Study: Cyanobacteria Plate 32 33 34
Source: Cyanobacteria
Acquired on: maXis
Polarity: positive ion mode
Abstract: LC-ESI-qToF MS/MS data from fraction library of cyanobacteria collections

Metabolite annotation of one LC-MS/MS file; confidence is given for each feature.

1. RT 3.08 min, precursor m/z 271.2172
major (over 50%): 271.218 [C18H27N2+ (precursor)]
moderate (10 to 50%): 97.076 [C5H9N2+] / 105.070 [C8H9+]
minor (up to 10%): 103.054 [C8H7+] / 167.152 / 201.137
ID: Composition C18H27N2+; not identified further. (p = 0.99).
Possible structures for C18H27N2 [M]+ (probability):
- 0.28 2-ethyl-1-pentyl-3-[(1R)-1-phenylethyl]imidazol-3-ium, CCCCCn1cc[n+](C(C)c2ccccc2)c1CC
- 0.72 other

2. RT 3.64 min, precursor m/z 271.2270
major (over 50%): 109.102 [C8H13+] / 207.210 [C15H27+ (loss of CH2O2 + H2O)] / 225.221 [C15H29O+ (loss of CH2O2)]
moderate (10 to 50%): 95.086 [C7H11+] / 123.117 [C9H15+] / 137.132 [C10H17+] / 151.150 / 155.143 [C10H19O+] / 169.160 [C11H21O+] / 208.216 / 217.193 / 226.225 / 235.205 [C16H27O+ (loss of 2 H2O)]
minor (up to 10%): 93.070 / 96.089 / 97.102 [C7H13+] / 110.104 / 121.098 / 125.132 [C9H17+] / 137.096 [C9H13O+] / 152.153 / 156.145 / 161.130 / 163.151 / 165.162 / 177.165 / 253.215 / 271.225 [C16H31O3+ (precursor)]
ID: Composition C16H31O3+; not identified further. (p = 1.00)

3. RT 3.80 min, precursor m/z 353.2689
major (over 50%): 261.221 [C18H29O+ (loss of C3H8O3)]
moderate (10 to 50%): 107.085 [C8H11+] / 108.093 / 109.101 [C8H13+] / 135.119 / 145.099 / 147.115 / 149.132 [C11H17+] / 163.147 [C12H19+] / 173.131 [C13H17+] / 187.144 / 233.221 / 243.211 [C18H27+] / 262.223 / 279.230 [C18H31O2+ (loss of C3H6O2)] / 335.256 [C21H35O3+ (loss of H2O)] / 353.269 [C21H37O4+ (precursor)]
minor (up to 10%): 105.072 / 117.069 [C9H9+] / 121.099 / 123.115 / 131.086 [C10H11+] / 133.103 / 159.115 / 161.133 [C12H17+] / 191.179 [C14H23+] / 244.215 / 263.229
ID: Composition C21H37O4+; not identified further. (p = 1.00)

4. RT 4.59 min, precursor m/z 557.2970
major (over 50%): 313.274 [C19H37O3+]
moderate (10 to 50%): 191.000 [C6H7O5S+] / 239.236 [C16H31O+] / 240.238 / 314.277 / 331.284 [C19H39O4+] / 332.288
minor (up to 10%): 95.085 [C7H11+] / 109.101 [C8H13+] / 137.129 / 209.005 / 257.247 / 315.277 / 385.284 / 465.249 [C22H41O8S+ (loss of C3H8O3)] / 539.290 [C25H47O10S+ (loss of H2O)] / 540.288
ID: Ion C25H49O11S+, likely [M+H]+ of C25H48O11S; structure open. Class: Glycerolipids. (p = 0.99)

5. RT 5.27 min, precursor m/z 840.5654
major (over 50%): 840.566 [C42H82NO15+ (precursor)]
moderate (10 to 50%): 121.066 [C8H9O+] / 133.086 [C6H13O3+] / 233.188 / 277.216 [C18H29O2+]
minor (up to 10%): 131.073 / 134.094 / 135.080 [C9H11O+] / 147.082 / 165.091 [C10H13O2+] / 175.101 / 177.114 [C11H15NO+•] / 219.123 [C10H19O5+] / 234.193 / 278.216 / 628.280 / 823.530 / 824.551 / 837.550 / 837.601 / 838.600
ID: Composition C42H82NO15+; not identified further. (p = 0.94)

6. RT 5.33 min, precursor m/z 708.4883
major (over 50%): 708.489 [C36H70NO12+ (precursor)]
moderate (10 to 50%): 233.189 [C16H25O+] / 277.215 [C18H29O2+]
minor (up to 10%): 119.064 / 121.065 [C8H9O+] / 122.066 / 131.070 [C6H11O3+] / 133.086 [C6H13O3+] / 135.084 / 147.080 [C10H11O+] / 149.096 [C10H13O+] / 163.112 [C11H15O+] / 165.093 / 173.092 / 177.113 / 191.107 [C12H15O2+] / 209.115 / 219.123 [C10H19O5+] / 234.195 / 259.208 / 275.236 [C19H31O+] / 278.218 / 579.332 / 691.464 [C36H67O12+ (loss of NH3)] / 691.572 / 692.465 / 693.471 / 705.473
ID: Ion C36H70NO12+, likely [M+NH4]+ of C36H66O12; structure open. (p = 0.94).
Possible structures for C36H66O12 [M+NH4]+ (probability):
- 0.51 Octoxynol-11, CC(C)(C)CC(C)(C)c1ccc(OCCOCCOCCOCCOCCOCCOCCOCCOCCOCCOCCO)cc1
- 0.11 CCCCCCCCc1ccc(OCCOCCOCCOCCOCCOCCOCCOCCOCCOCCOCCO)cc1
- 0.38 other

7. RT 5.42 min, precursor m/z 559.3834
major (over 50%): 447.259 [C22H39O9+] / 559.383 [C30H55O9+ (precursor)]
moderate (10 to 50%): 121.064 [C8H9O+] / 133.086 [C6H13O3+] / 147.081 [C10H11O+] / 149.096 [C10H13O+] / 165.090 [C10H13O2+] / 177.111 [C8H17O4+] / 209.119 / 211.129 / 221.138 [C10H21O5+] / 233.189 [C16H25O+] / 239.237 [C16H31O+] / 253.144 [C14H21O4+] / 255.162 / 265.170 / 277.216 [C18H29O2+] / 278.220 / 313.273 [C19H37O3+] / 314.275 / 321.242 [C20H33O3+] / 403.230 [C20H35O8+] / 448.262
minor (up to 10%): 97.099 / 119.085 [C9H11+] / 175.103 / 303.232 [C20H31O2+] / 331.283 [C19H39O4+]
ID: Ion C30H55O9+, likely [M+H]+ of C30H54O9; structure open. (p = 0.93).
Possible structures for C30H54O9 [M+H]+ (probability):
- 0.46 Anapoe-X-114, CC(C)(C)CC(C)(C)c1ccc(OCCOCCOCCOCCOCCOCCOCCOCCO)cc1
- 0.54 other

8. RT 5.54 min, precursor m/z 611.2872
major (over 50%): 611.288 [C35H39N4O6+ (precursor)]
moderate (10 to 50%): 465.228 [C29H29N4O2+] / 538.256 [C34H36NO5+ (loss of CH3N3O)] / 539.259 / 567.296 [C34H39N4O4+ (loss of CO2)]
minor (up to 10%): 421.239 / 422.242 / 451.213 / 452.215 / 466.233 [C26H32N3O5+] / 467.235 / 479.243 [C30H31N4O2+] / 480.245 / 493.259 / 494.267 / 495.270 / 507.275 / 523.232 [C31H31N4O4+ (loss of C4H8O2)] / 524.233 / 535.268 [C33H35N4O3+ (loss of C2H4O3)] / 537.248 [C32H33N4O4+ (loss of C3H6O2)] / 540.258 / 551.263 [C33H35N4O4+ (loss of C2H4O2)] / 552.266 / 565.280 [C34H37N4O4+ (loss of CH2O2)] / 566.284 / 568.299 / 569.302
ID: Ion C35H39N4O6+, likely [M+H]+ of C35H38N4O6; structure open. Class: Tetrapyrroles and derivatives. (p = 0.96)

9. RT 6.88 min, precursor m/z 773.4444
major (over 50%): 773.444 [C42H62N4NaO8+ (precursor)]
moderate (10 to 50%): 646.347 / 647.347
minor (up to 10%): 133.085 / 268.096 / 274.139 / 286.103 / 383.222 / 538.255 / 549.288 / 550.296 / 591.362 / 646.244 / 648.351 / 660.396 [C37H55N3NaO6+] / 771.396
ID: Ion C42H62N4NaO8+, likely [M+Na]+ of C42H62N4O8; structure open. Class: Peptidomimetics. (p = 0.95).
Possible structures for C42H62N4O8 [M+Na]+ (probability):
- 0.22 C#CCCCC1OC(=O)C(C(C)CC)N(C)C(=O)C2CCCN2C(=O)C(Cc2ccccc2)OC(=O)C(C(C)CC)N(C)C(=O)C(C(C)C)NC(=O)C1C (in silico)
- 0.78 other

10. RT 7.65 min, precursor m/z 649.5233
major (over 50%): 487.471 [C30H63O4+]
moderate (10 to 50%): 415.429 / 433.440 / 434.441 / 451.450 [C30H59O2+] / 452.449 / 469.460 [C30H61O3+] / 488.475
minor (up to 10%): 95.084 / 96.089 / 97.101 / 109.101 [C8H13+] / 111.119 / 121.098 / 123.116 [C9H15+] / 124.121 / 135.118 / 137.133 [C10H17+] / 151.146 / 319.334 [C23H43+] / 373.383 / 403.435 / 407.423 [C28H55O+] / 416.432 / 435.446 / 470.466 / 471.462 / 489.477
ID: Ion C36H73O9+, likely [M+H]+ of C36H72O9; structure open. (p = 0.93).
Possible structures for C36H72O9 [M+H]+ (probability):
- 0.44 1-(O-glucopyranosyl)-(1,3R,27S,29R)-triacontanetetrol, CC(O)CC(O)CCCCCCCCCCCCCCCCCCCCCCCC(O)CCOC1OC(CO)C(O)C(O)C1O
- 0.56 other

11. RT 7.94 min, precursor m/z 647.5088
major (over 50%): 449.435 [C30H57O2+] / 467.444 [C30H59O3+] / 485.456 [C30H61O4+]
moderate (10 to 50%): 95.086 [C7H11+] / 109.101 [C8H13+] / 111.116 [C8H15+] / 123.117 [C9H15+] / 149.133 [C11H17+] / 413.415 / 423.418 [C28H55O2+] / 431.424 / 432.428 / 450.438 / 468.449 / 486.459
minor (up to 10%): 107.085 [C8H11+] / 121.101 [C9H13+] / 125.095 / 125.131 / 135.116 [C10H15+] / 137.133 [C10H17+] / 151.147 [C11H19+] / 387.400 / 405.408 [C28H53O+] / 407.385 / 433.435 / 469.454 / 487.466
ID: Ion C36H71O9+, likely [M+H]+ of C36H70O9; structure open. (p = 0.98)

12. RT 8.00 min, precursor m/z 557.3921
major (over 50%): 557.392 [C31H54N2NaO5+ (precursor)]
moderate (10 to 50%): 220.093 [C10H15NNaO3+] / 525.368 [C30H50N2NaO4+ (loss of CH4O)]
minor (up to 10%): 122.055 / 190.084 [C9H13NNaO2+] / 260.116 / 261.119 [C12H18N2NaO3+] / 278.125 / 444.299 / 445.305 / 495.348 / 496.365 / 526.366 / 527.378 / 528.378 / 529.389
ID: Ion C31H54N2NaO5+, likely [M+Na]+ of C31H54N2O5; structure open. (p = 0.96).
Possible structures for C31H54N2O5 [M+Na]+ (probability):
- 0.33 CCCCCCCCCC(C)=CC(CC=CCCC(=O)N(C)C(COC)C(=O)N1CCCC1C(C)=O)OC
- 0.67 other

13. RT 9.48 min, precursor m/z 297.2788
major (over 50%): 261.258 [C19H33+ (loss of 2 H2O)] / 279.267 [C19H35O+ (loss of H2O)]
moderate (10 to 50%): 95.086 [C7H11+] / 97.062 / 107.085 [C8H11+] / 109.102 [C8H13+] / 121.101 [C9H13+] / 125.096 [C8H13O+] / 135.116 [C10H15+] / 139.112 [C9H15O+] / 143.107 [C8H15O2+] / 149.133 [C11H17+] / 153.126 [C10H17O+] / 157.121 [C9H17O2+] / 163.148 [C12H19+] / 167.145 / 177.163 / 179.179 [C13H23+] / 181.158 [C12H21O+] / 185.155 [C11H21O2+] / 191.179 / 195.174 [C13H23O+] / 205.194 / 209.191 [C14H25O+ (loss of C5H12O)] / 223.206 [C15H27O+ (loss of C4H10O)] / 262.261 / 280.272 / 297.277 [C19H37O2+ (precursor)]
ID: Composition C19H37O2+; not identified further. (p = 1.00)

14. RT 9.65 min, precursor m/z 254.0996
major (over 50%): 172.097 [C8H14NO3+ (loss of C2H3NaO2)]
moderate (10 to 50%): 194.078 [C8H13NNaO3+ (loss of C2H4O2)] / 254.099 [C10H17NNaO5+ (precursor)]
minor (up to 10%): 173.101 / 186.114 [C9H16NO3+ (loss of CHNaO2)]
ID: Ion C10H17NNaO5+, likely [M+Na]+ of C10H17NO5; structure open. (p = 0.91).
Possible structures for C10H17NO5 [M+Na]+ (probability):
- 0.42 2-[acetyl(2-acetyloxyethyl)amino]ethyl acetate, CC(=O)OCCN(CCOC(C)=O)C(C)=O
- 0.04 (2-acetamido-3-acetyloxybutyl) acetate, CC(=O)NC(COC(C)=O)C(C)OC(C)=O
- 0.03 CC(=O)OCC(COC(C)=O)N(C)C(C)=O (in silico)
- 0.51 other

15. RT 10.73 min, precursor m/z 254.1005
major (over 50%): 172.097 [C8H14NO3+ (loss of C2H3NaO2)]
moderate (10 to 50%): 194.079 [C8H13NNaO3+ (loss of C2H4O2)] / 254.100 [C10H17NNaO5+ (precursor)]
minor (up to 10%): 173.099 / 186.114
ID: Ion C10H17NNaO5+, likely [M+Na]+ of C10H17NO5; structure open. (p = 0.91).
Possible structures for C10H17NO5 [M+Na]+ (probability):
- 0.42 2-[acetyl(2-acetyloxyethyl)amino]ethyl acetate, CC(=O)OCCN(CCOC(C)=O)C(C)=O
- 0.04 (2-acetamido-3-acetyloxybutyl) acetate, CC(=O)NC(COC(C)=O)C(C)OC(C)=O
- 0.03 CC(=O)OCC(COC(C)=O)N(C)C(C)=O (in silico)
- 0.51 other

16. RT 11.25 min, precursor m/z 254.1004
major (over 50%): 172.097 [C8H14NO3+ (loss of C2H3NaO2)]
moderate (10 to 50%): 173.101 / 254.101 [C10H17NNaO5+ (precursor)]
minor (up to 10%): 186.112 [C9H16NO3+ (loss of CHNaO2)] / 194.078 [C8H13NNaO3+ (loss of C2H4O2)]
ID: Ion C10H17NNaO5+, likely [M+Na]+ of C10H17NO5; structure open. Class: Carboxylic acids and derivatives. (p = 0.91).
Possible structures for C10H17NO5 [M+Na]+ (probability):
- 0.42 2-[acetyl(2-acetyloxyethyl)amino]ethyl acetate, CC(=O)OCCN(CCOC(C)=O)C(C)=O
- 0.04 (2-acetamido-3-acetyloxybutyl) acetate, CC(=O)NC(COC(C)=O)C(C)OC(C)=O
- 0.03 CC(=O)OCC(COC(C)=O)N(C)C(C)=O (in silico)
- 0.51 other

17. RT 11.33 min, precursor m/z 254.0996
major (over 50%): 172.098 [C8H14NO3+ (loss of C2H3NaO2)]
moderate (10 to 50%): 173.098 / 254.099 [C10H17NNaO5+ (precursor)]
minor (up to 10%): 186.112 [C9H16NO3+ (loss of CHNaO2)] / 194.081 [C10H12NO3+ (loss of H5NaO2)]
ID: Ion C10H17NNaO5+, likely [M+Na]+ of C10H17NO5; structure open. Class: Carboxylic acids and derivatives. (p = 0.91).
Possible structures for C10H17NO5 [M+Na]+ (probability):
- 0.42 2-[acetyl(2-acetyloxyethyl)amino]ethyl acetate, CC(=O)OCCN(CCOC(C)=O)C(C)=O
- 0.04 (2-acetamido-3-acetyloxybutyl) acetate, CC(=O)NC(COC(C)=O)C(C)OC(C)=O
- 0.03 CC(=O)OCC(COC(C)=O)N(C)C(C)=O (in silico)
- 0.51 other

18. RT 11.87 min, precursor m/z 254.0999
major (over 50%): 172.098 [C8H14NO3+ (loss of C2H3NaO2)]
moderate (10 to 50%): 194.078 [C8H13NNaO3+ (loss of C2H4O2)] / 254.101 [C10H17NNaO5+ (precursor)]
minor (up to 10%): 158.081 [C7H12NO3+ (loss of C3H5NaO2)] / 173.098 / 186.113 [C9H16NO3+ (loss of CHNaO2)] / 195.091 / 252.130
ID: Ion C10H17NNaO5+, likely [M+Na]+ of C10H17NO5; structure open. Class: Carboxylic acids and derivatives. (p = 0.90).
Possible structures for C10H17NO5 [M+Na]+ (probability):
- 0.42 2-[acetyl(2-acetyloxyethyl)amino]ethyl acetate, CC(=O)OCCN(CCOC(C)=O)C(C)=O
- 0.04 (2-acetamido-3-acetyloxybutyl) acetate, CC(=O)NC(COC(C)=O)C(C)OC(C)=O
- 0.03 CC(=O)OCC(COC(C)=O)N(C)C(C)=O (in silico)
- 0.51 other

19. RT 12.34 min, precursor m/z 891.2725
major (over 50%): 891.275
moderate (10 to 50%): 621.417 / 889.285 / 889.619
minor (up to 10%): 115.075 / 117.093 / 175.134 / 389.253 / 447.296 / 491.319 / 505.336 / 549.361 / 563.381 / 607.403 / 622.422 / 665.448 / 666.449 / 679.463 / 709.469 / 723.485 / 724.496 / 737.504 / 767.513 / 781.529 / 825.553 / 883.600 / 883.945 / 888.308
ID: Unknown.

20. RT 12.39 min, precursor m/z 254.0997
major (over 50%): 172.096 [C8H14NO3+ (loss of C2H3NaO2)]
moderate (10 to 50%): 173.101 / 254.100 [C10H17NNaO5+ (precursor)]
minor (up to 10%): 158.081 [C7H12NO3+ (loss of C3H5NaO2)] / 186.114 [C9H16NO3+ (loss of CHNaO2)] / 194.078 [C8H13NNaO3+ (loss of C2H4O2)] / 252.140
ID: Ion C10H17NNaO5+, likely [M+Na]+ of C10H17NO5; structure open. Class: Carboxylic acids and derivatives. (p = 0.91).
Possible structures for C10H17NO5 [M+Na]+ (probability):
- 0.42 2-[acetyl(2-acetyloxyethyl)amino]ethyl acetate, CC(=O)OCCN(CCOC(C)=O)C(C)=O
- 0.04 (2-acetamido-3-acetyloxybutyl) acetate, CC(=O)NC(COC(C)=O)C(C)OC(C)=O
- 0.03 CC(=O)OCC(COC(C)=O)N(C)C(C)=O (in silico)
- 0.51 other

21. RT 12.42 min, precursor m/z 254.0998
major (over 50%): 172.098 [C8H14NO3+ (loss of C2H3NaO2)]
moderate (10 to 50%): 173.101 / 194.081 [C10H12NO3+ (loss of H5NaO2)] / 254.101 [C10H17NNaO5+ (precursor)]
minor (up to 10%): 112.074 [C4H11NNaO+] / 174.099 / 186.108
ID: Ion C10H17NNaO5+, likely [M+Na]+ of C10H17NO5; structure open. (p = 0.91).
Possible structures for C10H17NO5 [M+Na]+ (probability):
- 0.42 2-[acetyl(2-acetyloxyethyl)amino]ethyl acetate, CC(=O)OCCN(CCOC(C)=O)C(C)=O
- 0.04 (2-acetamido-3-acetyloxybutyl) acetate, CC(=O)NC(COC(C)=O)C(C)OC(C)=O
- 0.03 CC(=O)OCC(COC(C)=O)N(C)C(C)=O (in silico)
- 0.51 other
